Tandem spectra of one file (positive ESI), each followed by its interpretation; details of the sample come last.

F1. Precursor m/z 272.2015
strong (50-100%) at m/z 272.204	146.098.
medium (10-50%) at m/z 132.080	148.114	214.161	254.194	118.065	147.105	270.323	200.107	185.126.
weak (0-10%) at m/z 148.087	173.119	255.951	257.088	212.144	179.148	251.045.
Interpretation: Ion formula C18H26NO+; adduct and structure open. Elutes at 370 s.
Annotated peaks: 272.204 C18H26NO+ precursor; 254.194 C18H24N+ loss of H2O; 214.161 C15H20N+ loss of C3H6O; 212.144 C15H18N+ loss of C3H8O; 200.107 C13H14NO+ loss of C5H12; 148.114 C10H14N+ loss of C8H12O; 146.098 C10H12N+ loss of C8H14O; 132.080 C9H10N+ loss of C9H16O; 118.065 C8H8N+ loss of C10H18O

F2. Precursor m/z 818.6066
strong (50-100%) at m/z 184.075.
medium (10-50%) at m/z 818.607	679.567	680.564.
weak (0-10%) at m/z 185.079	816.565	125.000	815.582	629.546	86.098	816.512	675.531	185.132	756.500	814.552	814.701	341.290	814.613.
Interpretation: Level 3: PC O-40:7 | C48H84NO7P | [M+H]+. Only the total of carbons and double bonds is known. Elutes at 562 s.
Annotated peaks: 818.607 C48H85NO7P+ precursor; 184.075 C5H15NO4P+; 125.000 C2H6O4P+

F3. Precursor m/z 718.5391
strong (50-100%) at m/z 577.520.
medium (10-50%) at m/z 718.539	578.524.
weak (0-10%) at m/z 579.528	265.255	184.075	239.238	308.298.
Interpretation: Lipid: PE 34:1 (C39H76NO8P, [M+H]+). Sum composition; the individual chains are not resolved. Elutes at 489 s.
Annotated peaks: 718.539 C39H77NO8P+ precursor; 577.520 C37H69O4+ loss of C2H8NO4P

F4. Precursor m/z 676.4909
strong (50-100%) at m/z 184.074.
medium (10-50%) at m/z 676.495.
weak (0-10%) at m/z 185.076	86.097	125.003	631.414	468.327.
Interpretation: Level 3: PC 28:1 | C36H70NO8P | [M+H]+. Only the total of carbons and double bonds is known. Elutes at 544 s.
Annotated peaks: 676.495 C36H71NO8P+ precursor; 184.074 C5H15NO4P+

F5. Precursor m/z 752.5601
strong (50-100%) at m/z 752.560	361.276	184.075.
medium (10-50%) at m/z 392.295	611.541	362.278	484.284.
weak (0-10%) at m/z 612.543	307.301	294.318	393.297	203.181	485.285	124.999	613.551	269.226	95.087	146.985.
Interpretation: Ion formula C43H79NO7P+; adduct and structure open. Class: Glycerophospholipids. Elutes at 565 s.
Annotated peaks: 752.560 C43H79NO7P+ precursor; 611.541 C41H71O3+ loss of C2H8NO4P; 484.284 C25H43NO6P+; 361.276 C23H37O3+; 307.301 C21H39O+; 294.318 C20H40N+; 269.226 C20H29+; 203.181 C15H23+; 146.985 C4H4O4P+; 95.087 C7H11+

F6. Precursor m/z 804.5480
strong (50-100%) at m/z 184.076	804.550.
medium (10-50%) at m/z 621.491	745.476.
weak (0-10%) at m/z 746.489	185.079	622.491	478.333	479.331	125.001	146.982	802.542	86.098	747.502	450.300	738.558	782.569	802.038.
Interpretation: Ion formula C44H80NNaO8P+; adduct and structure open. Class: Glycerophospholipids. Elutes at 372 s.

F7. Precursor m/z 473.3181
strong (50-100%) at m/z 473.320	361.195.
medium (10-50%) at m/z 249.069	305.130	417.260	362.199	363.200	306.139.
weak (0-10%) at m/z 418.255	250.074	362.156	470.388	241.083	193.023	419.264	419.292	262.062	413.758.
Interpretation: Ion C29H46O3P+, likely [M+H]+ of C29H45O3P; structure open. Class: Benzene and substituted derivatives. Elutes at 551 s.
Ranked candidates for C29H45O3P [M+H]+: CC(C)(C)c1ccc(OP(C)(=O)Oc2ccc(C(C)(C)C)cc2C(C)(C)C)c(C(C)(C)C)c1: 0.25; bis(2,4-ditert-butylphenyl) methyl phosphite, COP(Oc1ccc(C(C)(C)C)cc1C(C)(C)C)Oc1ccc(C(C)(C)C)cc1C(C)(C)C: 0.14; Cc1cc(C(C)(C)C)c(OP(O)Oc2ccc(C(C)(C)C)cc2C(C)(C)C)c(C(C)(C)C)c1: 0.11; not listed: 0.50
Annotated peaks: 473.320 C29H46O3P+ precursor; 417.260 C25H38O3P+ loss of C4H8; 361.195 C21H30O3P+ loss of C8H16; 305.130 C17H22O3P+ loss of C12H24

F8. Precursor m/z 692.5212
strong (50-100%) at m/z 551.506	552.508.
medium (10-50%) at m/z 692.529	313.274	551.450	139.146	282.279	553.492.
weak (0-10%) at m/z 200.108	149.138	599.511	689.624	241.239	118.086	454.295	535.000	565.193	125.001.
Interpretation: [M+H]+ of PE 32:0, C37H74NO8P (rule-based lipid annotation). Elutes at 473 s.
Annotated peaks: 692.529 C37H75NO8P+ precursor; 551.506 C35H67O4+ loss of C2H8NO4P; 551.450 C30H64O6P+ loss of C7H11NO2; 454.295 C21H45NO7P+; 313.274 C19H37O3+; 282.279 C18H36NO+; 118.086 C5H12NO2+

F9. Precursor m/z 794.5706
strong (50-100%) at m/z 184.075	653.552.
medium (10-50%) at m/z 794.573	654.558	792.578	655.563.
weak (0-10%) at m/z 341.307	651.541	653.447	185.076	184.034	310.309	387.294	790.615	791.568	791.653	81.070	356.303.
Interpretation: Ion formula C45H81NO8P+; adduct and structure open. Class: Glycerophospholipids. Elutes at 588 s.
Annotated peaks: 794.573 C45H81NO8P+ precursor; 387.294 C25H39O3+; 341.307 C21H41O3+; 184.075 C5H15NO4P+

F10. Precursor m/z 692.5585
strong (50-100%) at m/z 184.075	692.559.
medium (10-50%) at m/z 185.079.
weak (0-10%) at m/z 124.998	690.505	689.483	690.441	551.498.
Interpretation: Level 3: PC O-30:0 | C38H78NO7P | [M+H]+. Sum composition; the individual chains are not resolved. Elutes at 587 s.
Annotated peaks: 692.559 C38H79NO7P+ precursor; 184.075 C5H15NO4P+

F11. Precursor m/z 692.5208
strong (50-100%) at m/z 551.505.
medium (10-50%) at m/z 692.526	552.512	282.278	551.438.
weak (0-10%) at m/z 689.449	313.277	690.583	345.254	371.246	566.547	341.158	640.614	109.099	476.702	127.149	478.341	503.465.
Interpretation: [M+H]+ of PE 32:0, C37H74NO8P (rule-based lipid annotation). Only the total of carbons and double bonds is known. Elutes at 429 s.
Annotated peaks: 692.526 C37H75NO8P+ precursor; 551.505 C35H67O4+ loss of C2H8NO4P; 503.465 C30H64O3P+ loss of C7H11NO5; 313.277 C19H37O3+; 127.149 C9H19+

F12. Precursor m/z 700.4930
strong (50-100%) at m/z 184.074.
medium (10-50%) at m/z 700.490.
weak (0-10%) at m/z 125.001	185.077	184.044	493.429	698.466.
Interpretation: [M+H]+ of PC 30:3, C38H70NO8P (rule-based lipid annotation). Elutes at 529 s.
Annotated peaks: 700.490 C38H71NO8P+ precursor; 184.074 C5H15NO4P+; 125.001 C2H6O4P+

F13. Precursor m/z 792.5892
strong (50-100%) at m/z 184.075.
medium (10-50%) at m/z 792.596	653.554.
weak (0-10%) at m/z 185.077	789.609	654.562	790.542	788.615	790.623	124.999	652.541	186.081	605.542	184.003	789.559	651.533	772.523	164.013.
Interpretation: [M+H]+ of PC O-38:6, C46H82NO7P (rule-based lipid annotation). Elutes at 552 s.
Annotated peaks: 792.596 C46H83NO7P+ precursor; 654.562 C39H77NO4P+ loss of C7H6O3; 184.075 C5H15NO4P+; 124.999 C2H6O4P+

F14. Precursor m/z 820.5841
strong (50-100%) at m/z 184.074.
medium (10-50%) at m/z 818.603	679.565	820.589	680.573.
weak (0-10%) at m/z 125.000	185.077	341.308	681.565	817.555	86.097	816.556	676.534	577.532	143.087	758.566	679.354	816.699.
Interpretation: Ion formula C47H83NO8P+; adduct and structure open. Class: Glycerophospholipids. Elutes at 572 s.
Annotated peaks: 820.589 C47H83NO8P+ precursor; 681.565 C41H78O5P+ loss of C6H5NO3; 341.308 C21H41O3+; 184.074 C5H15NO4P+; 125.000 C2H6O4P+; 86.097 C5H12N+

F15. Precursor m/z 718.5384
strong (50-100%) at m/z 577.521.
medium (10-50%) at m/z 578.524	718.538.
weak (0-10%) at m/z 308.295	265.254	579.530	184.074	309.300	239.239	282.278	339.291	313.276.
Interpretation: Fragments are those of a phosphatidylethanolamine. Mass fits PE 34:1, C39H76NO8P, as [M+H]+. Elutes at 456 s.
Annotated peaks: 718.538 C39H77NO8P+ precursor; 577.521 C37H69O4+ loss of C2H8NO4P; 308.295 C20H38NO+; 265.254 C18H33O+

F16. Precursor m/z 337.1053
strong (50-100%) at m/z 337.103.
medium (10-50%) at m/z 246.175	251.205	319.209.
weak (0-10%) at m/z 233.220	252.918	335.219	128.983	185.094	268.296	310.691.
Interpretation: No confident match or formula. Elutes at 480 s.

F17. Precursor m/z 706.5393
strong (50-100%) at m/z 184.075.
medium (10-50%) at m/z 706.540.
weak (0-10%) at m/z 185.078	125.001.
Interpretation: Ion C38H77NO8P+, likely [M+H]+ of C38H76NO8P; structure open. Class: Glycerophospholipids. Elutes at 458 s.
Annotated peaks: 706.540 C38H77NO8P+ precursor; 184.075 C5H15NO4P+

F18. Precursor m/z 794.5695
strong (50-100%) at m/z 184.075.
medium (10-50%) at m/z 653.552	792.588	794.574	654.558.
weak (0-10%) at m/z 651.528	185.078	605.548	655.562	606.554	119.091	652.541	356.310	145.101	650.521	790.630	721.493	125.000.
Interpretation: Ion formula C45H81NO8P+; adduct and structure open. Class: Glycerophospholipids. Elutes at 556 s.
Annotated peaks: 794.574 C45H81NO8P+ precursor; 184.075 C5H15NO4P+

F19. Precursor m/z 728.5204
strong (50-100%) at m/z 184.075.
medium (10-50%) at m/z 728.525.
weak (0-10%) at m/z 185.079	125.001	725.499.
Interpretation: Fragments are those of a phosphatidylcholine. Mass fits PC 32:3, C40H74NO8P, as [M+H]+. Elutes at 583 s.
Annotated peaks: 728.525 C40H75NO8P+ precursor; 184.075 C5H15NO4P+; 125.001 C2H6O4P+

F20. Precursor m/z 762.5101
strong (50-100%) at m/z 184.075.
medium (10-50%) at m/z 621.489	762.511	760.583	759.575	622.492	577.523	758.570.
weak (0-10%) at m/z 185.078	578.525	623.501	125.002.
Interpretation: Ion formula C43H73NO8P+; adduct and structure open. Class: Glycerophospholipids. Elutes at 590 s.
Annotated peaks: 762.511 C43H73NO8P+ precursor; 577.523 C37H69O4+ loss of C6H4NO4P; 184.075 C5H15NO4P+

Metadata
Source: Mus musculus
MS platform: Bruker impact HD (Q-TOF)
Material: fetal brain
Time: embryonic day 17.5
Data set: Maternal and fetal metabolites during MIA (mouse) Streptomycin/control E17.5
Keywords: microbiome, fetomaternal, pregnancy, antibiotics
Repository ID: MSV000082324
